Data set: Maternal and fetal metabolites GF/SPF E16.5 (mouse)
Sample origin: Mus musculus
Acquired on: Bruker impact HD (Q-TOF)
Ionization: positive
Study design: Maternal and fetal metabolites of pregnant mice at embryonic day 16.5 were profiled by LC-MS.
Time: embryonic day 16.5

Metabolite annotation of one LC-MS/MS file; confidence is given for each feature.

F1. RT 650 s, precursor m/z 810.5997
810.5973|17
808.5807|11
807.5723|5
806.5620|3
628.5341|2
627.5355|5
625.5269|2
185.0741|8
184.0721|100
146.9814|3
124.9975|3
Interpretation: C46H85NO8P+; most likely C46H84NO8P as [M+H]+. No structure assigned. Likely class: Glycerophospholipids. Estimated probability 0.97.
Peak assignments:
810.5973: C46H85NO8P+ (precursor)
184.0721: C5H15NO4P+

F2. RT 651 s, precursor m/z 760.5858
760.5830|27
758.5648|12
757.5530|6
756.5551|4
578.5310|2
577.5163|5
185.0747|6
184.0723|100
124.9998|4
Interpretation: PC 34:1, C42H82NO8P, [M+H]+; phosphatidylcholine by its class-specific fragments. Only the total of carbons and double bonds is known.
Peak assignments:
760.5830: C42H83NO8P+ (precursor)
577.5163: C37H69O4+
184.0723: C5H15NO4P+
124.9998: C2H6O4P+

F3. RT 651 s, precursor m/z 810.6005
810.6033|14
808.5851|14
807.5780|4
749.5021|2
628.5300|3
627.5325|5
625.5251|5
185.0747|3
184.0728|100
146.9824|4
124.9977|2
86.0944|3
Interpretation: C46H85NO8P+; most likely C46H84NO8P as [M+H]+. No structure assigned. Estimated probability 0.94.
Peak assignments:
810.6033: C46H85NO8P+ (precursor)
627.5325: C41H71O4+
184.0728: C5H15NO4P+

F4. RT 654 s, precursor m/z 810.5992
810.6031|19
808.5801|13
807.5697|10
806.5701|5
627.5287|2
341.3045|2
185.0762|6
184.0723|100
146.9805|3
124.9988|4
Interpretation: C46H85NO8P+; most likely C46H84NO8P as [M+H]+. No structure assigned. Estimated probability 0.98.
Peak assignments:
810.6031: C46H85NO8P+ (precursor)
184.0723: C5H15NO4P+
124.9988: C2H6O4P+

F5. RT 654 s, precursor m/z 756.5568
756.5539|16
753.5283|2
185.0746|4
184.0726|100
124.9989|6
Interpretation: [M+H]+ of PC 34:3, C42H78NO8P (rule-based lipid annotation).
Peak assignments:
756.5539: C42H79NO8P+ (precursor)
184.0726: C5H15NO4P+
124.9989: C2H6O4P+

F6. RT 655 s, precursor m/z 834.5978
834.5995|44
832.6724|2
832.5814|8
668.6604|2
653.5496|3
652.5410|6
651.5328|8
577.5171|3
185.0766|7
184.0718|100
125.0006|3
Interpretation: Lipid: PC 40:6 (C48H84NO8P, [M+H]+).
Peak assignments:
834.5995: C48H85NO8P+ (precursor)
184.0718: C5H15NO4P+

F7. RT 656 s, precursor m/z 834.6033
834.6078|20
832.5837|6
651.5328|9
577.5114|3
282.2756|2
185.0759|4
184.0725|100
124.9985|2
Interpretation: Level 3: PC 40:6 | C48H84NO8P | [M+H]+. Only the total of carbons and double bonds is known.
Peak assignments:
834.6078: C48H85NO8P+ (precursor)
184.0725: C5H15NO4P+

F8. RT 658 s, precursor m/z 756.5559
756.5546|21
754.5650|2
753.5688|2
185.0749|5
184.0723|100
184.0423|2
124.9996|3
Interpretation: PC 34:3, C42H78NO8P, [M+H]+; phosphatidylcholine by its class-specific fragments. Sum composition; the individual chains are not resolved.
Peak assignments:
756.5546: C42H79NO8P+ (precursor)
184.0723: C5H15NO4P+

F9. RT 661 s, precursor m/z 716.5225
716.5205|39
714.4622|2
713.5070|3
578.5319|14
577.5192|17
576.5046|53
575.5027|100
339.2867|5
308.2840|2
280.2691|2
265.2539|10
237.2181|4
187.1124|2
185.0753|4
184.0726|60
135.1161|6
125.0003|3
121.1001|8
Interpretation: Composition C39H75NO8P+; not identified further. Likely class: Glycerophospholipids. Estimated probability 1.00.
Peak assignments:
716.5205: C39H75NO8P+ (precursor)
577.5192: C37H69O4+
575.5027: C37H67O4+
339.2867: C21H39O3+
184.0726: C5H15NO4P+
135.1161: C10H15+
121.1001: C9H13+

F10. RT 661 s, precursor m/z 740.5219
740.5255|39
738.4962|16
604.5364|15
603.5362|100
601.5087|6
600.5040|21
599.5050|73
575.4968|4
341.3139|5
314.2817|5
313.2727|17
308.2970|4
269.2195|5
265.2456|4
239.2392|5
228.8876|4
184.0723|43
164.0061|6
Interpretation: Composition C41H75NO8P+; not identified further. Likely class: Glycerophospholipids. Estimated probability 0.99.
Peak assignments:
740.5255: C41H75NO8P+ (precursor)
603.5362: C39H71O4+
599.5050: C39H67O4+
314.2817: C22H36N+
313.2727: C19H37O3+
184.0723: C5H15NO4P+

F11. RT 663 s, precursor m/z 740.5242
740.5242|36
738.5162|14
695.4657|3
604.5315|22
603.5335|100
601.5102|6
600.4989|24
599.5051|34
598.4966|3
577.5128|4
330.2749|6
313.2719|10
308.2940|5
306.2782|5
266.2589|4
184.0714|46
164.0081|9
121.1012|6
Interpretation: Composition C41H75NO8P+; not identified further. Estimated probability 0.99.
Peak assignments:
740.5242: C41H75NO8P+ (precursor)
603.5335: C39H71O4+
600.4989: C38H66NO4+
599.5051: C39H67O4+
313.2719: C19H37O3+
308.2940: C20H38NO+
306.2782: C20H36NO+
184.0714: C5H15NO4P+
121.1012: C9H13+

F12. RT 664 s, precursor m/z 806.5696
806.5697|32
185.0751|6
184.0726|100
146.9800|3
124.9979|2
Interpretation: [M+H]+ of PC 38:6, C46H80NO8P. Estimated probability 0.94.
Peak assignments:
806.5697: C46H81NO8P+ (precursor)
184.0726: C5H15NO4P+

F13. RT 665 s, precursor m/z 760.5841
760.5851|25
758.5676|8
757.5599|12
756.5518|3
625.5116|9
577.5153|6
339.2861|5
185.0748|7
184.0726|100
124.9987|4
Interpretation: Fragments are those of a phosphatidylcholine. Mass fits PC 34:1, C42H82NO8P, as [M+H]+.
Peak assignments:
760.5851: C42H83NO8P+ (precursor)
577.5153: C37H69O4+
339.2861: C21H39O3+
184.0726: C5H15NO4P+

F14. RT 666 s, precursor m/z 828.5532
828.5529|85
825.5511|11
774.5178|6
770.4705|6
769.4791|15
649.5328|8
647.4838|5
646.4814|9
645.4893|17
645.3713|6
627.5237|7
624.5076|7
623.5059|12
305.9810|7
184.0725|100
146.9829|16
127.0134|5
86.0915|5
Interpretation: Composition C46H80NNaO8P+; not identified further. Likely class: Glycerophospholipids. Another ion of the same compound would help confirm this. Estimated probability 0.94.
Peak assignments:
828.5529: C46H80NNaO8P+ (precursor)
770.4705: C42H70NNaO8P+ (loss of C4H10)
769.4791: C43H71NaO8P+ (loss of C3H9N)
645.4893: C43H65O4+
146.9829: C4H4O4P+

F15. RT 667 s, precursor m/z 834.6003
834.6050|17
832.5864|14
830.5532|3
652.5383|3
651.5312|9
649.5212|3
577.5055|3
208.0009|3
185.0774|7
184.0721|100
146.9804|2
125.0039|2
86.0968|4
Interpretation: [M+H]+ of PC 40:6, C48H84NO8P. Estimated probability 0.95.
Peak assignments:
834.6050: C48H85NO8P+ (precursor)
184.0721: C5H15NO4P+
86.0968: C5H12N+

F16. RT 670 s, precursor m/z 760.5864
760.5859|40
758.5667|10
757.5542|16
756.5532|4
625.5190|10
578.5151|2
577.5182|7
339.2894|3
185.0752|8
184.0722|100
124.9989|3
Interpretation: [M+H]+ of PC 34:1, C42H82NO8P (rule-based lipid annotation). Sum composition; the individual chains are not resolved.
Peak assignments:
760.5859: C42H83NO8P+ (precursor)
577.5182: C37H69O4+
184.0722: C5H15NO4P+

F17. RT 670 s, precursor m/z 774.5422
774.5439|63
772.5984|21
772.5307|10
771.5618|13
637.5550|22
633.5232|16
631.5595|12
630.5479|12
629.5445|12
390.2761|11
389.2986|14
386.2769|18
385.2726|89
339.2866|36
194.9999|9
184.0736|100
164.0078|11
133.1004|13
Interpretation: Composition C45H77NO7P+; not identified further. Likely class: Glycerophospholipids. Estimated probability 0.98.
Peak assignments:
774.5439: C45H77NO7P+ (precursor)
637.5550: C43H73O3+
633.5232: C43H69O3+
339.2866: C21H39O3+
184.0736: C5H15NO4P+
133.1004: C10H13+

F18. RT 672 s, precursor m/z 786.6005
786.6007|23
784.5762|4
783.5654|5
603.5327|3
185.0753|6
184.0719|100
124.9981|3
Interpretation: Level 3: PC 36:2 | C44H84NO8P | [M+H]+. Sum composition; the individual chains are not resolved.
Peak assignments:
786.6007: C44H85NO8P+ (precursor)
184.0719: C5H15NO4P+

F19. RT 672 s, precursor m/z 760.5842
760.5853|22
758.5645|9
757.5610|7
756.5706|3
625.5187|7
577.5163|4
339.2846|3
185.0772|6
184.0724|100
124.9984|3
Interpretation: Fragments are those of a phosphatidylcholine. Mass fits PC 34:1, C42H82NO8P, as [M+H]+.
Peak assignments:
760.5853: C42H83NO8P+ (precursor)
184.0724: C5H15NO4P+

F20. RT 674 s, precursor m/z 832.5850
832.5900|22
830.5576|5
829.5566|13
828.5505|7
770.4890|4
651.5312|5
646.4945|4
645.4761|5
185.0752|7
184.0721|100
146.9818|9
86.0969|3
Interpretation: C48H83NO8P+; most likely C48H82NO8P as [M+H]+. No structure assigned. Likely class: Glycerophospholipids. Estimated probability 0.95.
Peak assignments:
832.5900: C48H83NO8P+ (precursor)
646.4945: C39H69NO4P+
184.0721: C5H15NO4P+

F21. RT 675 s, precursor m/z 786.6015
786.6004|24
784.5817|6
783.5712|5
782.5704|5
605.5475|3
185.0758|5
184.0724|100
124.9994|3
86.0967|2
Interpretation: phosphatidylcholine; PC 36:2; C44H84NO8P; [M+H]+. Sum composition; the individual chains are not resolved.
Peak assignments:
786.6004: C44H85NO8P+ (precursor)
184.0724: C5H15NO4P+

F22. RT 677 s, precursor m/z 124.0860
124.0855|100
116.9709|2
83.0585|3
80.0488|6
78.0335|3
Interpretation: Composition C6H10N3+; not identified further. Estimated probability 1.00.
Peak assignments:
124.0855: C6H10N3+ (precursor)
80.0488: C5H6N+ (loss of CH4N2)
78.0335: C5H4N+ (loss of CH6N2)

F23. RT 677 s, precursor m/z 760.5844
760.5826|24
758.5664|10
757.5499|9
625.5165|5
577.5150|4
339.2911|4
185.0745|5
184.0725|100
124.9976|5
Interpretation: Lipid: PC 34:1 (C42H82NO8P, [M+H]+).
Peak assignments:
760.5826: C42H83NO8P+ (precursor)
184.0725: C5H15NO4P+

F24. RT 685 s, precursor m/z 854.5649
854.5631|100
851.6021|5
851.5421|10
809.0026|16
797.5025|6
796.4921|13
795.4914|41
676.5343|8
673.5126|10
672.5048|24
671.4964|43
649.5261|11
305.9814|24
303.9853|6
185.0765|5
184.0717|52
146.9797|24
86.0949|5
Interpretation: Composition C48H82NNaO8P+; not identified further. Likely class: Glycerophospholipids. Estimated probability 0.97.
Peak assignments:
854.5631: C48H82NNaO8P+ (precursor)
797.5025: C45H75NaO8P+ (loss of C3H7N)
795.4914: C45H73NaO8P+ (loss of C3H9N)
676.5343: C39H76NNaO4P+

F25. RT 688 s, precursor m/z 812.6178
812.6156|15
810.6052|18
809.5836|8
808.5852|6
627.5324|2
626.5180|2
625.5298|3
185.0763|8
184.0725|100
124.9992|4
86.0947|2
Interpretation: PC 38:3, C46H86NO8P, [M+H]+; phosphatidylcholine by its class-specific fragments. Only the total of carbons and double bonds is known.
Peak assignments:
812.6156: C46H87NO8P+ (precursor)
184.0725: C5H15NO4P+
124.9992: C2H6O4P+

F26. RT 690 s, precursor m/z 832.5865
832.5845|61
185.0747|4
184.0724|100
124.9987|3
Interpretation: Lipid: PC 40:7 (C48H82NO8P, [M+H]+). Sum composition; the individual chains are not resolved.
Peak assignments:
832.5845: C48H83NO8P+ (precursor)
184.0724: C5H15NO4P+

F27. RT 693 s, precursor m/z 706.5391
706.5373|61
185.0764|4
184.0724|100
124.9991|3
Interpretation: PC 30:0, C38H76NO8P, [M+H]+; phosphatidylcholine by its class-specific fragments. Only the total of carbons and double bonds is known.
Peak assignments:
706.5373: C38H77NO8P+ (precursor)
184.0724: C5H15NO4P+

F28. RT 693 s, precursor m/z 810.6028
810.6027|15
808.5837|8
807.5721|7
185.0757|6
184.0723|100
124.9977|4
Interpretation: Level 3: PC 38:4 | C46H84NO8P | [M+H]+.
Peak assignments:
810.6027: C46H85NO8P+ (precursor)
184.0723: C5H15NO4P+

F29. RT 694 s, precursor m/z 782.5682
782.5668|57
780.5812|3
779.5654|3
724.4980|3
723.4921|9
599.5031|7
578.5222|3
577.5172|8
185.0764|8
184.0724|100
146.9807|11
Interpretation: Composition C42H82NNaO8P+; not identified further. Likely class: Glycerophospholipids. Estimated probability 0.97.
Peak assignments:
782.5668: C42H82NNaO8P+ (precursor)
723.4921: C39H73NaO8P+ (loss of C3H9N)
146.9807: C2H5NaO4P+
